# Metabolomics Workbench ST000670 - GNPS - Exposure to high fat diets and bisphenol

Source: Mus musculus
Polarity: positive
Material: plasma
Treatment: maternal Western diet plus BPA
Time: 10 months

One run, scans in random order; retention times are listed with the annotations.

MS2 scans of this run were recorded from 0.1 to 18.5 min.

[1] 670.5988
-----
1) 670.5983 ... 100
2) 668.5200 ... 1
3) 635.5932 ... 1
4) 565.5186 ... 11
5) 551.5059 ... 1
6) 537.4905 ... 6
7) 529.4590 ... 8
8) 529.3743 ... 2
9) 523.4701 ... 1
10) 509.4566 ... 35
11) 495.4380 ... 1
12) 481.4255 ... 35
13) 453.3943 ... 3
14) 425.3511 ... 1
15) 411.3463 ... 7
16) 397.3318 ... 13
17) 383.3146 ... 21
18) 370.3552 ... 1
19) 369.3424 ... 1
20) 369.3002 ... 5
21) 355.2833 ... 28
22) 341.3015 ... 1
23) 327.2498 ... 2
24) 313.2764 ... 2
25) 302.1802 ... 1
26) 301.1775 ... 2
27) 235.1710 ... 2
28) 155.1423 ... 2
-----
Level 3: TG 37:0 | C40H76O6 | [M+NH4]+. Observed at 9.05 min.
Peaks:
155.1423: C10H19O+
235.1710: C15H23O2+
355.2833: C21H39O4+
369.3002: C22H41O4+
383.3146: C23H43O4+
397.3318: C24H45O4+
411.3463: C25H47O4+
453.3943: C28H53O4+
481.4255: C30H57O4+
509.4566: C32H61O4+
537.4905: C34H65O4+
565.5186: C36H69O4+
670.5983: C40H80NO6+ (precursor)

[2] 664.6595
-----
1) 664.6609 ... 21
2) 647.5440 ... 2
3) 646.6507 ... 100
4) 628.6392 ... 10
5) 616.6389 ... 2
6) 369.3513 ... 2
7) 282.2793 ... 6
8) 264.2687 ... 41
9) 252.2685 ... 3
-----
Head-group and chain ions give ceramide: Cer 18:1;O2/25:0, C43H85NO3, [M+H]+. Double-bond positions are not determined. Observed at 9.15 min.
Peaks:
264.2687: C18H34N+
282.2793: C18H36NO+
628.6392: C43H82NO+ (loss of 2 H2O)
646.6507: C43H84NO2+ (loss of H2O)
664.6609: C43H86NO3+ (precursor)

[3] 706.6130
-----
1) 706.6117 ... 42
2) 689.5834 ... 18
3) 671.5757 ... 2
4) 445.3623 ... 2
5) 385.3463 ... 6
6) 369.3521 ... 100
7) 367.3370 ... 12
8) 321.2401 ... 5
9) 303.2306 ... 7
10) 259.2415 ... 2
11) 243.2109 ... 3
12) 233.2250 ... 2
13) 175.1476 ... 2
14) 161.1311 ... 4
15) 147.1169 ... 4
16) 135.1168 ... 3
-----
Lipid CE 20:4;O (C47H76O3, [M+NH4]+); chains and positions are not fixed. Observed at 9.82 min.
Peaks:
147.1169: C11H15+
303.2306: C20H31O2+
367.3370: C27H43+
369.3521: C27H45+
385.3463: C27H45O+
689.5834: C47H77O3+ (loss of NH3)
706.6117: C47H80NO3+ (precursor)

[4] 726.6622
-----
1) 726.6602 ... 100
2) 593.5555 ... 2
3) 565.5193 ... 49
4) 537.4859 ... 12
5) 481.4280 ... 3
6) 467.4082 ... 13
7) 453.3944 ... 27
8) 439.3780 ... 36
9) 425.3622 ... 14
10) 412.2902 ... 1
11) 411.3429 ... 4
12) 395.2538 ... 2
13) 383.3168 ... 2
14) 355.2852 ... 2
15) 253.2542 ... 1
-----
Level 3: TG 41:0 | C44H84O6 | [M+NH4]+. Observed at 9.73 min.
Peaks:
355.2852: C21H39O4+
425.3622: C26H49O4+
439.3780: C27H51O4+
453.3944: C28H53O4+
467.4082: C29H55O4+
481.4280: C30H57O4+
537.4859: C34H65O4+
565.5193: C36H69O4+
726.6602: C44H88NO6+ (precursor)

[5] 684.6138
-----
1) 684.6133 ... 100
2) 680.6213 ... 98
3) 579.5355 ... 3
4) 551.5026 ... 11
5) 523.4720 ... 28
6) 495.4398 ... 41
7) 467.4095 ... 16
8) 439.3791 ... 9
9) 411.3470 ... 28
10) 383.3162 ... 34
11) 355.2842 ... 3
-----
Lipid: TG 38:0 (C41H78O6, [M+NH4]+). Sum composition; the individual chains are not resolved. Observed at 9.21 min.
Peaks:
383.3162: C23H43O4+
411.3470: C25H47O4+
439.3791: C27H51O4+
467.4095: C29H55O4+
495.4398: C31H59O4+
523.4720: C33H63O4+
551.5026: C35H67O4+
684.6133: C41H82NO6+ (precursor)

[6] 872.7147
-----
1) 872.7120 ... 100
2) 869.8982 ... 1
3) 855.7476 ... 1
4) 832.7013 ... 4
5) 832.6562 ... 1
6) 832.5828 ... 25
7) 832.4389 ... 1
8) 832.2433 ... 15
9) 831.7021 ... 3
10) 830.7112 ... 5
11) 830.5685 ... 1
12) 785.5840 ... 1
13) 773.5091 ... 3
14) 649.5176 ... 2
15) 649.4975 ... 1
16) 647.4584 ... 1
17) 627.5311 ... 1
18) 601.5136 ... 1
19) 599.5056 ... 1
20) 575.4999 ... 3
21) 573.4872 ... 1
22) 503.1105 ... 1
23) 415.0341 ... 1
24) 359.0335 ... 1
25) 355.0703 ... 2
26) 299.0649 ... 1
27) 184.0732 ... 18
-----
Lipid: PC 42:1 (C50H98NO8P, [M+H]+). Observed at 9.09 min.
Peaks:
184.0732: C5H15NO4P+
575.4999: C37H67O4+
649.5176: C36H74O7P+
872.7120: C50H99NO8P+ (precursor)

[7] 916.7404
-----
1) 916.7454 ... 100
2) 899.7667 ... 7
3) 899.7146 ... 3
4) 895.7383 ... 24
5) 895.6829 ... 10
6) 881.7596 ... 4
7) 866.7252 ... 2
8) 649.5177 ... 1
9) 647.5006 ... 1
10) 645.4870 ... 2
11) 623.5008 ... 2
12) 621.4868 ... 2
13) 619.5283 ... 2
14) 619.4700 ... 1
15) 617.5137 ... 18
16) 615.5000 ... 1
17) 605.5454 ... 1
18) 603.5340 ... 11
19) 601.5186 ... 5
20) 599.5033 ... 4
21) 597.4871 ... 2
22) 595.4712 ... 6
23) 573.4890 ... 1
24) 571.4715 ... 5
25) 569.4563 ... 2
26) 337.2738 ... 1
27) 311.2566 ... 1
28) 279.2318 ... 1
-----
triacylglycerol; TG 56:10; C59H94O6; [M+NH4]+. Only the total of carbons and double bonds is known. Observed at 9.76 min.
Peaks:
337.2738: C21H37O3+
569.4563: C37H61O4+
571.4715: C37H63O4+
573.4890: C37H65O4+
595.4712: C39H63O4+
597.4871: C39H65O4+
599.5033: C39H67O4+
601.5186: C39H69O4+
603.5340: C39H71O4+
615.5000: C39H67O5+
617.5137: C39H69O5+
619.4700: C41H63O4+
619.5283: C39H71O5+
621.4868: C41H65O4+
623.5008: C41H67O4+
645.4870: C43H65O4+
647.5006: C43H67O4+
649.5177: C43H69O4+
866.7252: C55H96NO6+ (loss of C4H2)
899.7146: C59H95O6+ (loss of NH3)
916.7454: C59H98NO6+ (precursor)

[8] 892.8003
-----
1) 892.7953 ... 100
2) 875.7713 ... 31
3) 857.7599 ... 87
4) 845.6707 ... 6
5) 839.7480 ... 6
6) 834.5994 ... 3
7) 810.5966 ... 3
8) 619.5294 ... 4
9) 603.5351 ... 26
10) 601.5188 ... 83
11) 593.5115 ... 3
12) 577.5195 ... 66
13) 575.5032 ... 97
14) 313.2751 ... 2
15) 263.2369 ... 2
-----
C55H106NO7+; most likely C55H102O7 as [M+NH4]+. No structure assigned. Likely class: Glycerolipids. Observed at 9.46 min.
Peaks:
575.5032: C37H67O4+
577.5195: C37H69O4+
603.5351: C39H71O4+
619.5294: C39H71O5+
839.7480: C55H99O5+ (loss of 2 H2O + NH3)
857.7599: C55H101O6+ (loss of H2O + NH3)
875.7713: C55H103O7+ (loss of NH3)
892.7953: C55H106NO7+ (precursor)

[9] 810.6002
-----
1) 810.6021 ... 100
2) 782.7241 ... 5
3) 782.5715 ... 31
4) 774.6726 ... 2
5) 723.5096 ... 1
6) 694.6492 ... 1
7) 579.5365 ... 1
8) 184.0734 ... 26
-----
Level 3: PC 38:4 | C46H84NO8P | [M+H]+. Only the total of carbons and double bonds is known. Observed at 9.50 min.
Peaks:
184.0734: C5H15NO4P+
579.5365: C37H71O4+
782.5715: C44H81NO8P+ (loss of C2H4)
810.6021: C46H85NO8P+ (precursor)
